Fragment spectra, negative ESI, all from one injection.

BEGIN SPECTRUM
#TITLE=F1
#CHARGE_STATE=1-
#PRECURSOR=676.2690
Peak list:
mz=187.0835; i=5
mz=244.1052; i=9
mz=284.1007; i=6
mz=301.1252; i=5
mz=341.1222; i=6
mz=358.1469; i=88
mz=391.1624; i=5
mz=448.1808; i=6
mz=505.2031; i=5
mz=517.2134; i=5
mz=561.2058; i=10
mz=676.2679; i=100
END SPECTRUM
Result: C31H37F3N7O7- fits the precursor and fragments; [M-H]- of C31H38F3N7O7. Structure not assigned. It comes off at 3.0 min. Energy setting: 30.
Fragment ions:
- 448.1808 = C18H25F3N5O5-
- 676.2679 = C31H37F3N7O7- precursor

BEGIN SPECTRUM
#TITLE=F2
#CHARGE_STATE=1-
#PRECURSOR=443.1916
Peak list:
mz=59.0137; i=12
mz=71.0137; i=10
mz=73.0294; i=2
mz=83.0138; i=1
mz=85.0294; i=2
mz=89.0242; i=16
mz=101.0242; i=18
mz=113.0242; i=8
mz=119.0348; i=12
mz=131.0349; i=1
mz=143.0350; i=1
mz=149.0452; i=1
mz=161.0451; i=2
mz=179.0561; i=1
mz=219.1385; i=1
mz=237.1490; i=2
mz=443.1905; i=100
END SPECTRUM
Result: C21H31O10-; most likely C21H32O10 as [M-H]-. No structure assigned. Likely class: Prenol lipids. It comes off at 3.2 min. Energy setting: 30.
Possible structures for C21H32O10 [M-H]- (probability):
- dihydrophaseic acid 4-O-glucoside, CC(C=CC1(O)C2(C)COC1(C)CC(OC1OC(CO)C(O)C(O)C1O)C2)=CC(=O)O, p=16%
- none of these, p=84%
Fragment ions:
- 59.0137 = C2H3O2-
- 71.0137 = C3H3O2-
- 73.0294 = C3H5O2-
- 83.0138 = C4H3O2-
- 85.0294 = C4H5O2-
- 89.0242 = C3H5O3-
- 101.0242 = C4H5O3-
- 113.0242 = C5H5O3-
- 119.0348 = C4H7O4-
- 131.0349 = C5H7O4-
- 143.0350 = C6H7O4-
- 149.0452 = C5H9O5-
- 161.0451 = C6H9O5-
- 179.0561 = C6H11O6-
- 219.1385 = C14H19O2-
- 237.1490 = C14H21O3-
- 443.1905 = C21H31O10- precursor

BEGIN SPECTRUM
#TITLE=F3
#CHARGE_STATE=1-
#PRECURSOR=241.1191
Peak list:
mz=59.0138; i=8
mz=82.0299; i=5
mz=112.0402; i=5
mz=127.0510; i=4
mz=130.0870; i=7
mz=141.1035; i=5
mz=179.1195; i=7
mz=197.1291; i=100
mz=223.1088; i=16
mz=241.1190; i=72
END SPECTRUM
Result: Composition C11H17N2O4-; not identified further. Likely class: Carboxylic acids and derivatives. It comes off at 3.2 min. Energy setting: 30.
Fragment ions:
- 59.0138 = C2H3O2-
- 82.0299 = C4H4NO-
- 112.0402 = C5H6NO2-
- 127.0510 = C5H7N2O2-
- 130.0870 = C6H12NO2-
- 141.1035 = C7H13N2O-
- 179.1195 = C10H15N2O- (loss of CH2O3)
- 197.1291 = C10H17N2O2- (loss of CO2)
- 223.1088 = C11H15N2O3- (loss of H2O)
- 241.1190 = C11H17N2O4- precursor

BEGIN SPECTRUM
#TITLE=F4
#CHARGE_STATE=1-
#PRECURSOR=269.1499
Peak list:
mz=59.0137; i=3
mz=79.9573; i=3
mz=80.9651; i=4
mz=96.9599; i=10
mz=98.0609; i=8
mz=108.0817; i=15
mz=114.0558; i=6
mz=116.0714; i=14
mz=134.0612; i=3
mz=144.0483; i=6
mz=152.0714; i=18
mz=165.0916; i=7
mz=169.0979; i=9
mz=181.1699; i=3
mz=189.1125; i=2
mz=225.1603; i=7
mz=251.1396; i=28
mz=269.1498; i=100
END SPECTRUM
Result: C13H21N2O4-; most likely C13H22N2O4 as [M-H]-. No structure assigned. It comes off at 3.2 min. Energy setting: 30.
Possible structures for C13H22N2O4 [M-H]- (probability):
- O=C(O)CCCCN=CCC=NCCCCC(=O)O (in silico), p=12%
- CC(CCC(=O)O)N=CC=CNC(C)CCC(=O)O (in silico), p=3%
- none of these, p=85%
Fragment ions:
- 59.0137 = C2H3O2-
- 98.0609 = C5H8NO-
- 108.0817 = C7H10N-
- 114.0558 = C5H8NO2-
- 116.0714 = C5H10NO2-
- 134.0612 = C8H8NO-
- 152.0714 = C8H10NO2-
- 165.0916 = C10H13O2-
- 169.0979 = C8H13N2O2-
- 181.1699 = C11H21N2- (loss of C2O4)
- 189.1125 = C9H17O4- (loss of C4H4N2)
- 225.1603 = C12H21N2O2- (loss of CO2)
- 251.1396 = C13H19N2O3- (loss of H2O)
- 269.1498 = C13H21N2O4- precursor

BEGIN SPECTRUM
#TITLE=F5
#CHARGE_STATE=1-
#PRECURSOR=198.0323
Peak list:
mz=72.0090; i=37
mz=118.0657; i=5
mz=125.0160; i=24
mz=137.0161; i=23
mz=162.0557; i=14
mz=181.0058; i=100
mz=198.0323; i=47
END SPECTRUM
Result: Composition C9H9ClNO2-; not identified further. Likely class: Carboxylic acids and derivatives. It comes off at 3.1 min. Energy setting: 30.
Fragment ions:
- 72.0090 = C2H2NO2-
- 118.0657 = C8H8N- (loss of CHClO2)
- 125.0160 = C7H6Cl- (loss of C2H3NO2)
- 137.0161 = C8H6Cl- (loss of CH3NO2)
- 162.0557 = C9H8NO2- (loss of HCl)
- 181.0058 = C9H6ClO2- (loss of NH3)
- 198.0323 = C9H9ClNO2- precursor

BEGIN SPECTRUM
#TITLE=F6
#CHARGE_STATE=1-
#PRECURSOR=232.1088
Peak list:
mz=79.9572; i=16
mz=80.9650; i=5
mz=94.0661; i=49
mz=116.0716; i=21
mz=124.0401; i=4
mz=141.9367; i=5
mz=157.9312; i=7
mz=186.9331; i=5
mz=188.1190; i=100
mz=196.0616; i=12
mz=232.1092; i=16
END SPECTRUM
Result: C12H14N3O2-; most likely C12H15N3O2 as [M-H]-. No structure assigned. It comes off at 3.2 min. Energy setting: 30.
Fragment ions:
- 94.0661 = C6H8N-
- 116.0716 = C5H10NO2-
- 124.0401 = C6H6NO2-
- 188.1190 = C11H14N3- (loss of CO2)
- 232.1092 = C12H14N3O2- precursor

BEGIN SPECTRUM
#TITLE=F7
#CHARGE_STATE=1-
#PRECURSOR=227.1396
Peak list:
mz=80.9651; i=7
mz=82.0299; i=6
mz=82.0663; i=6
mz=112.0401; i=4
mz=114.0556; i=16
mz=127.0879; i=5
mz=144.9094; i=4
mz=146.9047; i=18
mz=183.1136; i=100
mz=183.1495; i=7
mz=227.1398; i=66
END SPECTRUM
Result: Composition C11H19N2O3-; not identified further. Likely class: Carboxylic acids and derivatives. It comes off at 3.1 min. Energy setting: 30.
Fragment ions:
- 82.0299 = C4H4NO-
- 82.0663 = C5H8N-
- 112.0401 = C5H6NO2-
- 114.0556 = C5H8NO2-
- 127.0879 = C6H11N2O-
- 183.1136 = C9H15N2O2- (loss of C2H4O)
- 183.1495 = C10H19N2O- (loss of CO2)
- 227.1398 = C11H19N2O3- precursor

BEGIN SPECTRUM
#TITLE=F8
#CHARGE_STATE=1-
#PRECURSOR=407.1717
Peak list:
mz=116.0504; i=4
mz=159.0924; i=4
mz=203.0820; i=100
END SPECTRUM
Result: Composition C22H23N4O4-; not identified further. Likely class: Carboxylic acids and derivatives. It comes off at 3.1 min. Energy setting: 30.
Fragment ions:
- 116.0504 = C8H6N-
- 159.0924 = C10H11N2-
- 203.0820 = C11H11N2O2-

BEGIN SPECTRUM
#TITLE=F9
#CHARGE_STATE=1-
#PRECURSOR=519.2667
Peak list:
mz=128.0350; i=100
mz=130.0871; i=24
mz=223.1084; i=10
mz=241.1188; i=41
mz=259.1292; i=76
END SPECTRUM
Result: Composition C22H39N4O10-; not identified further. Likely class: Carboxylic acids and derivatives. It comes off at 3.1 min. Energy setting: 30.
Fragment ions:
- 128.0350 = C5H6NO3-
- 130.0871 = C6H12NO2-
- 223.1084 = C11H15N2O3-
- 241.1188 = C11H17N2O4-
- 259.1292 = C11H19N2O5-

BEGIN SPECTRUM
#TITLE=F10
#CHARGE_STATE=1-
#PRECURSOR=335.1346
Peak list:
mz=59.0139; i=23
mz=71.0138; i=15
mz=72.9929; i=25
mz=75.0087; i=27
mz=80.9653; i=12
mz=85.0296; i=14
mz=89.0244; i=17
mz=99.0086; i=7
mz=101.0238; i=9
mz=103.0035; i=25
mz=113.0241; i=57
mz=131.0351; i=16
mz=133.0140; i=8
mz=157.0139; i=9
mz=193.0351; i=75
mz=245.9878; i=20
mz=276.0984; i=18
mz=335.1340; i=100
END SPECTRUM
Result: C14H23O9-; most likely C14H24O9 as [M-H]-. No structure assigned. It comes off at 3.2 min. Energy setting: 30.
Fragment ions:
- 59.0139 = C2H3O2-
- 71.0138 = C3H3O2-
- 72.9929 = C2HO3-
- 75.0087 = C2H3O3-
- 85.0296 = C4H5O2-
- 89.0244 = C3H5O3-
- 99.0086 = C4H3O3-
- 101.0238 = C4H5O3-
- 103.0035 = C3H3O4-
- 113.0241 = C5H5O3-
- 131.0351 = C5H7O4-
- 133.0140 = C4H5O5-
- 157.0139 = C6H5O5-
- 193.0351 = C6H9O7-
- 335.1340 = C14H23O9- precursor

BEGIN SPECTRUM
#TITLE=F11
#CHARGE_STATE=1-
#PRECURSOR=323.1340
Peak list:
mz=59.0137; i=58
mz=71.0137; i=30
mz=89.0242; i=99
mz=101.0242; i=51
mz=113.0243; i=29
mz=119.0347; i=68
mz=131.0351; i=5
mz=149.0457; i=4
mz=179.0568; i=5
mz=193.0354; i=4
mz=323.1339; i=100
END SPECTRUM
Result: Composition C13H23O9-; not identified further. It comes off at 3.1 min. Energy setting: 30.
Fragment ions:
- 59.0137 = C2H3O2-
- 71.0137 = C3H3O2-
- 89.0242 = C3H5O3-
- 101.0242 = C4H5O3-
- 113.0243 = C5H5O3-
- 119.0347 = C4H7O4-
- 131.0351 = C5H7O4-
- 149.0457 = C5H9O5-
- 193.0354 = C6H9O7-
- 323.1339 = C13H23O9- precursor

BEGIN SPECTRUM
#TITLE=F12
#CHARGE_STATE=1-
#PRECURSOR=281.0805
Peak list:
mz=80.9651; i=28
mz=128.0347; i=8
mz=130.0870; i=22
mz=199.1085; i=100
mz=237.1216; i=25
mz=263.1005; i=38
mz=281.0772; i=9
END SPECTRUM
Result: C9H17N2O6S-; most likely C9H18N2O6S as [M-H]-. No structure assigned. Likely class: Carboxylic acids and derivatives. It comes off at 3.2 min. Energy setting: 30.
Possible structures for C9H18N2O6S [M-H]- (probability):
- 2-[(2-amino-3-sulfopropanoyl)amino]-3-methylpentanoic acid, CCC(C)C(NC(=O)C(N)CS(=O)(=O)O)C(=O)O, p=26%
- CC(C)CC(NC(=O)C(N)CS(=O)(=O)O)C(=O)O (in silico), p=8%
- none of these, p=66%
Fragment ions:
- 80.9651 = HO3S-
- 128.0347 = C5H6NO3-
- 130.0870 = C6H12NO2-
- 199.1085 = C9H15N2O3- (loss of H2O3S)

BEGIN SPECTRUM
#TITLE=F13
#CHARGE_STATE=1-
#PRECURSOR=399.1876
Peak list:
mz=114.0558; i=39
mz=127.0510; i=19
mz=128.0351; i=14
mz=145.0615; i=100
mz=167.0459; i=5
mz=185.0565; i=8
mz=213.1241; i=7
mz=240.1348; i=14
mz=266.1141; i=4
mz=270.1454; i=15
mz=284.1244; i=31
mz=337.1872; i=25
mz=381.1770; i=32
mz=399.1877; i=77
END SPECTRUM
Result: C17H27N4O7-; most likely C17H28N4O7 as [M-H]-. No structure assigned. It comes off at 3.1 min. Energy setting: 30.
Fragment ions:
- 114.0558 = C5H8NO2-
- 127.0510 = C5H7N2O2-
- 128.0351 = C5H6NO3-
- 145.0615 = C5H9N2O3-
- 167.0459 = C7H7N2O3-
- 185.0565 = C7H9N2O4-
- 213.1241 = C10H17N2O3-
- 240.1348 = C11H18N3O3-
- 266.1141 = C12H16N3O4-
- 270.1454 = C12H20N3O4-
- 284.1244 = C12H18N3O5-
- 337.1872 = C16H25N4O4- (loss of CH2O3)
- 381.1770 = C17H25N4O6- (loss of H2O)
- 399.1877 = C17H27N4O7- precursor

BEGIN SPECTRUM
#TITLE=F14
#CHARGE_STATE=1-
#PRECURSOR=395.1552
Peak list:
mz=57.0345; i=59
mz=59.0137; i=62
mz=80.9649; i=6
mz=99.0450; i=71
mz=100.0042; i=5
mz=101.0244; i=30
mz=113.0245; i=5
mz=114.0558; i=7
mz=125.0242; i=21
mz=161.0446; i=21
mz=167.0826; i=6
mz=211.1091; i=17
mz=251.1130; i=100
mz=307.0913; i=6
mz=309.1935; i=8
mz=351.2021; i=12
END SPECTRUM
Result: C16H27O11-; most likely C16H28O11 as [M-H]-. No structure assigned. It comes off at 3.2 min. Energy setting: 30.
Possible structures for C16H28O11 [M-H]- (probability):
- CC(O)C(C)OC1OC(COC(=O)CC(C)(O)CC(=O)O)C(O)C(O)C1O (in silico), p=12%
- none of these, p=88%
Fragment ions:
- 57.0345 = C3H5O-
- 59.0137 = C2H3O2-
- 99.0450 = C5H7O2-
- 101.0244 = C4H5O3-
- 113.0245 = C5H5O3-
- 125.0242 = C6H5O3-
- 161.0446 = C6H9O5-
- 251.1130 = C10H19O7-

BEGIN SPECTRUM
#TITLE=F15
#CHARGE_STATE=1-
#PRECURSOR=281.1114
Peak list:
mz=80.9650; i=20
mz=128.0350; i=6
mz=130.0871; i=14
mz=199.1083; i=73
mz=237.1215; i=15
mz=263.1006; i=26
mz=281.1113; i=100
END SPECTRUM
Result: Composition C11H18N2NaO5-; not identified further. Likely class: Carboxylic acids and derivatives. This ion alone may not settle the call. It comes off at 3.2 min. Energy setting: 30.
Fragment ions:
- 128.0350 = C5H6NO3-
- 130.0871 = C6H12NO2-
- 199.1083 = C9H15N2O3- (loss of C2H3NaO2)
- 237.1215 = C10H18N2NaO3- (loss of CO2)
- 263.1006 = C11H16N2NaO4- (loss of H2O)
- 281.1113 = C11H18N2NaO5- precursor

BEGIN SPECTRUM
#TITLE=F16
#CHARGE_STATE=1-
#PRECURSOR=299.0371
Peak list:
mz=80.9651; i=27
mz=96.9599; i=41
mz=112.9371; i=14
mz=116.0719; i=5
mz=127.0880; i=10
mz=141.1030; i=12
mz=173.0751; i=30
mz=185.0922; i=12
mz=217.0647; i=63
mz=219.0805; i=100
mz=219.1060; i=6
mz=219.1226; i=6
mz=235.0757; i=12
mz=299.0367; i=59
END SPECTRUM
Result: C8H15N2O6S2-; most likely C8H16N2O6S2 as [M-H]-. No structure assigned. Likely class: Carboxylic acids and derivatives. It comes off at 3.0 min. Energy setting: 30.
Possible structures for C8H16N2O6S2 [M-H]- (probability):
- CC(C)C(NC(=O)C(N)CSS(=O)(=O)O)C(=O)O (in silico), p=24%
- none of these, p=76%
Fragment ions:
- 80.9651 = HO3S-
- 96.9599 = HO4S-
- 112.9371 = HO3S2-
- 116.0719 = C5H10NO2-
- 127.0880 = C6H11N2O-
- 141.1030 = C7H13N2O-
- 173.0751 = C7H13N2OS-
- 185.0922 = C8H13N2O3-
- 217.0647 = C8H13N2O3S- (loss of H2O3S)
- 219.0805 = C8H15N2O3S- (loss of SO3)
- 235.0757 = C8H15N2O4S- (loss of O2S)
- 299.0367 = C8H15N2O6S2- precursor

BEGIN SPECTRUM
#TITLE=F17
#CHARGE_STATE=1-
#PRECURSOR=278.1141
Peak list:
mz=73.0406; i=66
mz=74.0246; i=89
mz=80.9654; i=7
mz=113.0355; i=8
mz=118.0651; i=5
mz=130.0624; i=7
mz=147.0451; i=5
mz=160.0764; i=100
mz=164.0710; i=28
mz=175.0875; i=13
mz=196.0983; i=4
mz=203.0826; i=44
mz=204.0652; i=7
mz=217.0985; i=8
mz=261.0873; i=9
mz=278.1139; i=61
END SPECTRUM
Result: Composition C13H16N3O4-; not identified further. Likely class: Carboxylic acids and derivatives. It comes off at 3.0 min. Energy setting: 30.
Fragment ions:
- 73.0406 = C2H5N2O-
- 74.0246 = C2H4NO2-
- 113.0355 = C4H5N2O2-
- 118.0651 = C8H8N-
- 130.0624 = C4H8N3O2-
- 147.0451 = C9H7O2-
- 160.0764 = C10H10NO-
- 164.0710 = C9H10NO2-
- 175.0875 = C10H11N2O-
- 196.0983 = C10H14NO3- (loss of C3H2N2O)
- 203.0826 = C11H11N2O2- (loss of C2H5NO2)
- 204.0652 = C11H10NO3- (loss of C2H6N2O)
- 217.0985 = C12H13N2O2- (loss of CH3NO2)
- 261.0873 = C13H13N2O4- (loss of NH3)
- 278.1139 = C13H16N3O4- precursor

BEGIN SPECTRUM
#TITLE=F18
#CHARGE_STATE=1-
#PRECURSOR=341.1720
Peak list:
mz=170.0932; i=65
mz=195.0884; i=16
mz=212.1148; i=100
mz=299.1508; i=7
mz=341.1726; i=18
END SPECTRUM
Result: No annotation. It comes off at 3.1 min. Energy setting: 30.

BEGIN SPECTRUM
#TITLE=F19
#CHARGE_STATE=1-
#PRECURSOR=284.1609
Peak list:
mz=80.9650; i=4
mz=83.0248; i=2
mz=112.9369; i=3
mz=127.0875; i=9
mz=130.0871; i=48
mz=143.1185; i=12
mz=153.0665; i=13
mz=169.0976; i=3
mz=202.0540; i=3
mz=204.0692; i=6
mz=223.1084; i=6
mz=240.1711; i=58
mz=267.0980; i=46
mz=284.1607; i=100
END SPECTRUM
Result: Composition C13H22N3O4-; not identified further. It comes off at 3.2 min. Energy setting: 30.
Fragment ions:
- 83.0248 = C3H3N2O-
- 127.0875 = C6H11N2O-
- 130.0871 = C6H12NO2-
- 143.1185 = C7H15N2O-
- 153.0665 = C7H9N2O2-
- 169.0976 = C8H13N2O2-
- 223.1084 = C11H15N2O3- (loss of C2H7NO)
- 240.1711 = C12H22N3O2- (loss of CO2)
- 284.1607 = C13H22N3O4- precursor

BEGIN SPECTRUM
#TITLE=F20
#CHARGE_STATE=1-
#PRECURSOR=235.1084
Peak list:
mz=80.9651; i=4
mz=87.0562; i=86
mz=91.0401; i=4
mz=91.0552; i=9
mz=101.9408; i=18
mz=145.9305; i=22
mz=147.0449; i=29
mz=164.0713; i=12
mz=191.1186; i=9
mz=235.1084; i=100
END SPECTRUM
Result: Tentative: Ala-phe (C12H16N2O3, [M-H]-), CC(N)C(=O)NC(Cc1ccccc1)C(=O)O, or a close isomer. Class: Organic acids and derivatives / Carboxylic acids and derivatives. It comes off at 3.1 min. Energy setting: 30.
Fragment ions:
- 87.0562 = C3H7N2O-
- 91.0552 = C7H7-
- 147.0449 = C9H7O2- (loss of C3H8N2O)
- 164.0713 = C9H10NO2- (loss of C3H5NO)
- 191.1186 = C11H15N2O- (loss of CO2)
- 235.1084 = C12H15N2O3- precursor

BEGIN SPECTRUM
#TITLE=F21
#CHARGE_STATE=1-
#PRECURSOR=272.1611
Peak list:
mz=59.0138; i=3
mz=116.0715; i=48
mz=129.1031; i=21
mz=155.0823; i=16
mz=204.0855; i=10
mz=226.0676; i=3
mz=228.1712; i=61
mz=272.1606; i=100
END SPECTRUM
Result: Composition C12H22N3O4-; not identified further. It comes off at 3.1 min. Energy setting: 30.
Fragment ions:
- 59.0138 = C2H3O2-
- 116.0715 = C5H10NO2-
- 129.1031 = C6H13N2O-
- 155.0823 = C7H11N2O2-
- 228.1712 = C11H22N3O2- (loss of CO2)
- 272.1606 = C12H22N3O4- precursor

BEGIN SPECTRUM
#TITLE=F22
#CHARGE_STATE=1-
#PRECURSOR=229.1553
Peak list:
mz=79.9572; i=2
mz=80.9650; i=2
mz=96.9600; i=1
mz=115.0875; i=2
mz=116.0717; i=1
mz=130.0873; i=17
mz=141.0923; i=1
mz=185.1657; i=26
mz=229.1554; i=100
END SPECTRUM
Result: C11H21N2O3-; most likely C11H22N2O3 as [M-H]-. No structure assigned. Likely class: Carboxylic acids and derivatives. It comes off at 3.2 min. Energy setting: 30.
Possible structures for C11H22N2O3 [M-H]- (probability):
- Valylleucine, CC(C)CC(NC(=O)C(N)C(C)C)C(=O)O, p=19%
- ValylIsoleucine, CCC(C)C(NC(=O)C(N)C(C)C)C(=O)O, p=10%
- none of these, p=71%
Fragment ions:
- 115.0875 = C5H11N2O-
- 116.0717 = C5H10NO2-
- 130.0873 = C6H12NO2- (loss of C5H9NO)
- 141.0923 = C8H13O2- (loss of C3H8N2O)
- 185.1657 = C10H21N2O- (loss of CO2)
- 229.1554 = C11H21N2O3- precursor

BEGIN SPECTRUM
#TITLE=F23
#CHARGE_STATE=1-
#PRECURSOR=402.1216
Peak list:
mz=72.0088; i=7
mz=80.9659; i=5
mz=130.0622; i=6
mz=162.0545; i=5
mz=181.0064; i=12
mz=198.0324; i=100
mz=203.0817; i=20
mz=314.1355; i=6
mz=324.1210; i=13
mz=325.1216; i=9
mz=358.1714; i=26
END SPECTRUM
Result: Composition C20H21ClN3O4-; not identified further. It comes off at 3.1 min. Energy setting: 30.
Fragment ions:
- 72.0088 = C2H2NO2-
- 130.0622 = C4H8N3O2-
- 181.0064 = C9H6ClO2-
- 198.0324 = C9H9ClNO2-
- 203.0817 = C11H11N2O2-

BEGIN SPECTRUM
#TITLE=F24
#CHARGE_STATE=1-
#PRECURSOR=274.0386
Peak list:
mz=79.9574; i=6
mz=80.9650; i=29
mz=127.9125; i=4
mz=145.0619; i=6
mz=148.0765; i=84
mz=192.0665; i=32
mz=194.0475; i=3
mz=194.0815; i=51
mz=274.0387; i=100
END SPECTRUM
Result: Composition C10H12NO6S-; not identified further. Likely class: Carboxylic acids and derivatives. It comes off at 3.1 min. Energy setting: 30.
Fragment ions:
- 80.9650 = HO3S-
- 148.0765 = C9H10NO-
- 192.0665 = C10H10NO3- (loss of H2O3S)
- 194.0815 = C10H12NO3- (loss of SO3)
- 274.0387 = C10H12NO6S- precursor

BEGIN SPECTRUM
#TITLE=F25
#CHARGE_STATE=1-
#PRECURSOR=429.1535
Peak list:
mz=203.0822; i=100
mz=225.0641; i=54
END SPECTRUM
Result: Composition C22H22N4NaO4-; not identified further. This ion alone may not settle the call. It comes off at 3.1 min. Energy setting: 30.
Fragment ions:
- 203.0822 = C11H11N2O2-
- 225.0641 = C11H10N2NaO2-

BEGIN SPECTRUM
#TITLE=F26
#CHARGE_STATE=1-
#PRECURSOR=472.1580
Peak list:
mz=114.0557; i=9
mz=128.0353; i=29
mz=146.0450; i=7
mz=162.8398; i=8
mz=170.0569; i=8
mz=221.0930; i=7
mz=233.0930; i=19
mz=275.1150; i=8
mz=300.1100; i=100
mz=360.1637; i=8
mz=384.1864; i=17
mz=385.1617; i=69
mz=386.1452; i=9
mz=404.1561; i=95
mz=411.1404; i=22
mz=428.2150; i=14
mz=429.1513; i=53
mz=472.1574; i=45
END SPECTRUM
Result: C20H22N7O7-; most likely C20H23N7O7 as [M-H]-. No structure assigned. Likely class: Carboxylic acids and derivatives. It comes off at 3.0 min. Energy setting: 30.
Possible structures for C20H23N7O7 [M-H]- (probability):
- N=c1nc(O)c2c([nH]1)N=CC(CNc1ccc(C(=O)NC(CCC(=O)O)C(=O)O)cc1)N2CO, p=14%
- CN1C(=O)c2nc(N)nc(=O)n2CC1CNc1ccc(C(=O)NC(CCC(=O)O)C(=O)O)cc1, p=7%
- Nc1nc(O)c2c(n1)NC(CNc1ccc(C(=O)NC(CCC(=O)O)C(=O)O)cc1)CN2C=O, p=4%
- none of these, p=75%
Fragment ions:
- 114.0557 = C5H8NO2-
- 128.0353 = C5H6NO3-
- 146.0450 = C5H8NO4-
- 170.0569 = C6H8N3O3-
- 221.0930 = C11H13N2O3-
- 233.0930 = C12H13N2O3-
- 275.1150 = C13H15N4O3-
- 300.1100 = C14H14N5O3-
- 385.1617 = C18H21N6O4- (loss of C2HNO3)
- 386.1452 = C18H20N5O5- (loss of C2H2N2O2)
- 404.1561 = C18H22N5O6- (loss of C2N2O)
- 411.1404 = C19H19N6O5- (loss of CH3NO2)
- 429.1513 = C19H21N6O6- (loss of HNCO)
- 472.1574 = C20H22N7O7- precursor

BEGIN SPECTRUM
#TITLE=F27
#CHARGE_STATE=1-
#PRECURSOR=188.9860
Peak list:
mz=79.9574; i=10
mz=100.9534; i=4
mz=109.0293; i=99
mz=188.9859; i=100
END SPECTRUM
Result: C6H5O5S-; most likely C6H6O5S as [M-H]-. No structure assigned. It comes off at 3.1 min. Energy setting: 30.
Possible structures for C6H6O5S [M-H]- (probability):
- Pyrocatechol sulfate, O=S(=O)(O)Oc1ccccc1O, p=13%
- resorcinol sulfate, O=S(=O)(O)Oc1cccc(O)c1, p=8%
- Quinol sulfate, O=S(=O)(O)Oc1ccc(O)cc1, p=4%
- none of these, p=75%
Fragment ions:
- 109.0293 = C6H5O2- (loss of SO3)
- 188.9859 = C6H5O5S- precursor

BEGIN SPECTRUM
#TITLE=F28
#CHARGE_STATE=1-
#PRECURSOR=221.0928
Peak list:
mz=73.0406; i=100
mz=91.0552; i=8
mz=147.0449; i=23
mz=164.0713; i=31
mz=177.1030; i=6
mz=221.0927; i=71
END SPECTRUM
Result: Composition C11H13N2O3-; not identified further. Likely class: Carboxylic acids and derivatives. It comes off at 3.1 min. Energy setting: 30.
Fragment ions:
- 73.0406 = C2H5N2O-
- 91.0552 = C7H7-
- 147.0449 = C9H7O2- (loss of C2H6N2O)
- 164.0713 = C9H10NO2- (loss of C2H3NO)
- 177.1030 = C10H13N2O- (loss of CO2)
- 221.0927 = C11H13N2O3- precursor

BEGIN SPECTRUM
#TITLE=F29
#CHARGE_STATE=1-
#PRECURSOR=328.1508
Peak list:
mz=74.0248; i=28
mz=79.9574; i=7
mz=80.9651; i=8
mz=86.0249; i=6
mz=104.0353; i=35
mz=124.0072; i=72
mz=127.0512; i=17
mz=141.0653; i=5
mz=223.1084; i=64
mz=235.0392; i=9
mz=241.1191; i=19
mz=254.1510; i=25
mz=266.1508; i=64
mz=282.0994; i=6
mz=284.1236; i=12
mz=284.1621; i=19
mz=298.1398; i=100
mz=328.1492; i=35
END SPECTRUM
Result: C14H22N3O6-; most likely C14H23N3O6 as [M-H]-. No structure assigned. It comes off at 3.2 min. Energy setting: 30.
Fragment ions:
- 74.0248 = C2H4NO2-
- 86.0249 = C3H4NO2-
- 104.0353 = C3H6NO3-
- 127.0512 = C5H7N2O2-
- 223.1084 = C11H15N2O3-
- 241.1191 = C11H17N2O4- (loss of C3H5NO2)
- 254.1510 = C12H20N3O3- (loss of C2H2O3)
- 266.1508 = C13H20N3O3- (loss of CH2O3)
- 298.1398 = C13H20N3O5- (loss of CH2O)
- 328.1492 = C14H22N3O6- precursor

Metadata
Species: Mus musculus
MS platform: Thermo Orbitrap Exploris 120
Time: 8 weeks
Treatment: saline control (gavage)
Extract: 80% methanol-water
Strain: C57BL/6J
Material: ileal contents
Dose: 0 mg/kg
Title: High fluoride exposure disrupts the intestinal microbiota and induces intestinal barrier damage
